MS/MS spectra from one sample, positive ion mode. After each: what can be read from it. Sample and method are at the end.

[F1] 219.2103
219.210  100 C16H27+ precursor | 163.148  31 C12H19+ loss of C4H8 | 154.974  12 | 149.132  41 C11H17+ loss of C5H10 | 135.116  31 C10H15+ loss of C6H12 | 123.116  8 C9H15+ loss of C7H12 | 121.101  40 C9H13+ loss of C7H14 | 109.101  10 C8H13+ | 107.085  25 C8H11+ | 95.085  15 C7H11+ | 93.070  15 C7H9+ | 81.070  12 C6H9+ | 69.070  8 C5H9+ | 67.055  8 C5H7+
Result: Ion formula C16H27+; adduct and structure open. Estimated probability 1.00. Observed at 461 s.

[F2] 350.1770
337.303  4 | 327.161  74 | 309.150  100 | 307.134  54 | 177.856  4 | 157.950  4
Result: Not annotated. Observed at 462 s.

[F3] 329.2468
329.247  100 C22H33O2+ precursor | 232.734  6 | 161.133  9 C12H17+ | 159.916  6 | 159.116  9 C12H15+ | 154.018  6 | 147.117  9 C11H15+ | 131.085  6 C10H11+ | 121.101  11 C9H13+ | 119.086  8 C9H11+ | 107.085  8 C8H11+ | 93.070  13 C7H9+ | 89.060  7 | 81.070  8 C6H9+
Result: Ion formula C22H33O2+; adduct and structure open. Estimated probability 0.96. Observed at 463 s.

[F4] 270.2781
270.278  100 C17H36NO+ precursor | 158.154  41 C9H20NO+ | 71.086  15 C5H11+ | 57.070  22 C4H9+ | 55.937  5
Result: Likely formula C17H35NO ([M+H]+, ion C17H36NO+). Estimated probability 0.97. Observed at 471 s.
Candidates for C17H35NO [M+H]+, with the chance of each: N,N-bis(2-ethylhexyl)formamide, CCCCC(CC)CN(C=O)CC(CC)CCCC 0.28 | N,N-dioctylformamide, CCCCCCCCN(C=O)CCCCCCCC 0.06 | N-octylnonanamide, CCCCCCCCNC(=O)CCCCCCCC 0.04 | none of these 0.62

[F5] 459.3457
205.122  17 C13H17O2+ | 203.106  6 C13H15O2+ | 199.111  4 | 191.106  7 C12H15O2+ | 177.090  7 C11H13O2+ | 166.093  6 | 165.091  100 C10H13O2+ | 163.111  4 C11H15O+ | 149.096  12 C10H13O+ | 135.117  6 C10H15+ | 123.117  4 C9H15+ | 97.101  7 C7H13+ | 81.070  5 C6H9+ | 69.070  7 C5H9+
Result: Ion formula C29H47O4+; adduct and structure open. Likely class: Prenol lipids. Estimated probability 1.00. Observed at 472 s.

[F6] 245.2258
245.226  100 C18H29+ precursor | 175.147  27 C13H19+ loss of C5H10 | 163.147  11 C12H19+ loss of C6H10 | 161.132  22 C12H17+ loss of C6H12 | 147.117  24 C11H15+ loss of C7H14 | 135.116  11 C10H15+ | 133.101  29 C10H13+ | 121.101  24 C9H13+ | 119.085  21 C9H11+ | 109.101  15 C8H13+ | 107.085  11 C8H11+ | 105.070  13 C8H9+ | 95.085  24 C7H11+ | 67.054  12 C5H7+
Result: Ion formula C18H29+; adduct and structure open. Estimated probability 1.00. Observed at 472 s.

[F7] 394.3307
394.331  4 C24H44NO3+ precursor | 377.656  2 | 348.327  3 C23H42NO+ loss of CH2O2 | 335.166  10 | 262.089  2 | 132.102  82 C6H14NO2+ | 121.101  3 | 109.101  4 C8H13+ | 95.086  4 C7H11+ | 86.096  100 C5H12N+ | 81.070  4 C6H9+ | 76.972  2 | 63.915  2
Result: [M+H]+ of FA 18:2 amide of leucine, C24H43NO3; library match, given at the level the spectrum supports. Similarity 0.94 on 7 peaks. Observed at 474 s.

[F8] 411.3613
411.362  100 C29H47O+ precursor | 393.352  39 C29H45+ loss of H2O | 203.179  56 C15H23+ | 189.163  34 C14H21+ | 177.164  44 C13H21+ | 163.148  34 C12H19+ | 161.132  38 C12H17+ | 149.132  42 C11H17+ | 135.116  47 C10H15+ | 133.101  42 C10H13+ | 121.101  57 C9H13+ | 109.101  83 C8H13+ | 107.085  36 C8H11+ | 95.085  84 C7H11+
Result: Ion formula C29H47O+; adduct and structure open. Estimated probability 1.00. Observed at 476 s.

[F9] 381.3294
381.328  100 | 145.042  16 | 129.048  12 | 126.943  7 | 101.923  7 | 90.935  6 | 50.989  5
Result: No confident match or formula. Observed at 477 s.

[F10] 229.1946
229.195  100 C17H25+ precursor | 173.132  8 C13H17+ loss of C4H8 | 159.117  6 C12H15+ loss of C5H10 | 133.101  11 C10H13+ loss of C7H12 | 110.129  5 | 106.876  5 | 95.085  5 C7H11+
Result: Ion formula C17H25+; adduct and structure open. Estimated probability 1.00. Observed at 479 s.

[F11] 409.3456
409.346  100 C29H45O+ precursor | 215.179  33 C16H23+ | 203.179  20 C15H23+ | 201.163  45 C15H21+ | 189.163  19 C14H21+ | 187.148  22 C14H19+ | 177.163  30 C13H21+ | 163.148  17 C12H19+ | 159.117  14 C12H15+ | 149.133  14 C11H17+ | 133.101  13 C10H13+ | 121.101  16 C9H13+ | 107.086  14 C8H11+ | 95.085  21 C7H11+
Result: Ion formula C29H45O+; adduct and structure open. Estimated probability 1.00. Observed at 483 s.

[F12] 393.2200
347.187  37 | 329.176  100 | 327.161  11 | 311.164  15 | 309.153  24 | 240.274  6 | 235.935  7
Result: No confident match or formula. Observed at 494 s.

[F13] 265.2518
265.251  100 C18H33O+ precursor | 247.241  25 C18H31+ loss of H2O | 149.132  11 C11H17+ | 135.117  12 C10H15+ | 121.101  35 C9H13+ | 109.101  30 C8H13+ | 107.085  12 C8H11+ | 97.101  34 C7H13+ | 95.085  68 C7H11+ | 83.086  57 C6H11+ | 81.070  55 C6H9+ | 69.070  66 C5H9+ | 57.070  15 C4H9+ | 55.055  32 C4H7+
Result: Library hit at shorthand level: FA 18:1 | C18H34O2 | [M+H-H2O]+. (fatty acid). Observed at 501 s.

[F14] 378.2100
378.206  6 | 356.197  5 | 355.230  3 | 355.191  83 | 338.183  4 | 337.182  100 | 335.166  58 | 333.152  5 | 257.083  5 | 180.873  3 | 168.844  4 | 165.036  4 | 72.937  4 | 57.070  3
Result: No confident match or formula. Observed at 502 s.

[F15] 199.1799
199.180  29 C11H23N2O+ precursor | 117.959  11 | 100.075  32 C5H10NO+ loss of C6H13N | 91.054  10 C7H7+ | 80.948  6 | 74.097  100 C4H12N+
Result: Likely formula C11H22N2O ([M+H]+, ion C11H23N2O+). Likely class: Organic carbonic acids and derivatives. Estimated probability 0.98. Observed at 513 s.
Candidates for C11H22N2O [M+H]+, with the chance of each: 3-cyclohexyl-1,1-diethylurea, CCN(CC)C(=O)NC1CCCCC1 0.27 | none of these 0.73

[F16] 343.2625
343.263  100 C23H35O2+ precursor | 311.236  25 C22H31O+ loss of CH4O | 293.226  15 C22H29+ loss of CH6O2 | 269.226  10 C20H29+ loss of C3H6O2 | 173.133  10 C13H17+ | 147.117  10 C11H15+ | 145.101  12 C11H13+ | 135.117  25 C10H15+ | 133.101  12 C10H13+ | 131.085  11 C10H11+ | 121.101  10 C9H13+ | 117.069  13 C9H9+ | 93.070  11 C7H9+ | 81.070  23 C6H9+
Result: Tentative composition C23H35O2+. Estimated probability 0.80. Observed at 516 s.

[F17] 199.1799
199.180  34 C11H23N2O+ precursor | 117.959  6 | 100.075  33 C5H10NO+ loss of C6H13N | 91.054  15 C7H7+ | 74.097  100 C4H12N+
Result: Likely formula C11H22N2O ([M+H]+, ion C11H23N2O+). Likely class: Organic carbonic acids and derivatives. Estimated probability 0.93. Observed at 543 s.
Candidates for C11H22N2O [M+H]+, with the chance of each: 3-cyclohexyl-1,1-diethylurea, CCN(CC)C(=O)NC1CCCCC1 0.20 | none of these 0.80

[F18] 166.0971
166.097  100 C8H12N3O+ precursor | 149.071  17 C8H9N2O+ loss of NH3 | 148.087  16 C8H10N3+ loss of H2O | 142.967  8 | 133.974  2 | 126.065  3 C5H8N3O+ loss of C3H4 | 125.090  3 | 125.082  17 | 125.070  11 C6H9N2O+ loss of C2H3N | 124.087  76 C6H10N3+ loss of C2H2O | 116.972  3 | 115.964  19 | 84.044  44 C4H6NO+ loss of C4H6N2 | 83.060  8 C4H7N2+ loss of C4H5NO
Result: Ion formula C8H12N3O+; adduct and structure open. Estimated probability 1.00. Observed at 703 s.

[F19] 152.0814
152.081  100 C7H10N3O+ precursor | 135.055  18 C7H7N2O+ loss of NH3 | 134.059  3 | 124.087  23 C6H10N3+ loss of CO | 112.063  4 | 111.055  10 C5H7N2O+ loss of C2H3N | 111.019  4 | 110.071  64 C5H8N3+ loss of C2H2O | 110.060  11 C6H8NO+ loss of CH2N2 | 109.076  12 C6H9N2+ loss of HNCO | 97.009  17 | 89.001  8 | 88.004  23 | 83.060  18 C4H7N2+ loss of C3H3NO
Result: Ion formula C7H10N3O+; adduct and structure open. Estimated probability 1.00. Observed at 704 s.
Candidates for C7H11N3O2 [M+H-H2O]+, with the chance of each: 3-amino-4-(1H-imidazol-5-yl)butanoic acid, NC(CC(=O)O)Cc1cnc[nH]1 0.30 | 1-Methyl-L-histidine, Cn1cnc(CC(N)C(=O)O)c1 0.04 | none of these 0.66

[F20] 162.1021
162.102  100 C9H12N3+ precursor | 145.076  2 C9H9N2+ loss of NH3 | 140.082  2 | 135.091  6 C8H11N2+ loss of HCN | 134.071  2 C7H8N3+ loss of C2H4 | 131.885  1 | 122.083  14 C7H10N2+• | 122.071  8 C6H8N3+ loss of C3H4 | 121.075  5 C7H9N2+ loss of C2H3N | 120.080  1 C8H10N+ loss of CH2N2 | 112.967  1 | 111.968  5 | 110.071  3 C5H8N3+ loss of C4H4 | 94.065  1 C6H8N+ loss of C3H4N2
Result: Ion formula C9H12N3+; adduct and structure open. Estimated probability 1.00. Observed at 705 s.

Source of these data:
Source: Mus musculus
Mass spectrometer: Q Exactive
Strain: C57BL/6N
Treatment: MV
Method: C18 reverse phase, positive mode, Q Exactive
Time: necropsy
Extract: methanol-water (1:1)
Sleep: ad libitum
Material: stool
Latitude and longitude as deposited: 42.06 N, 87.67 W
Project: ONR Primary - Stool
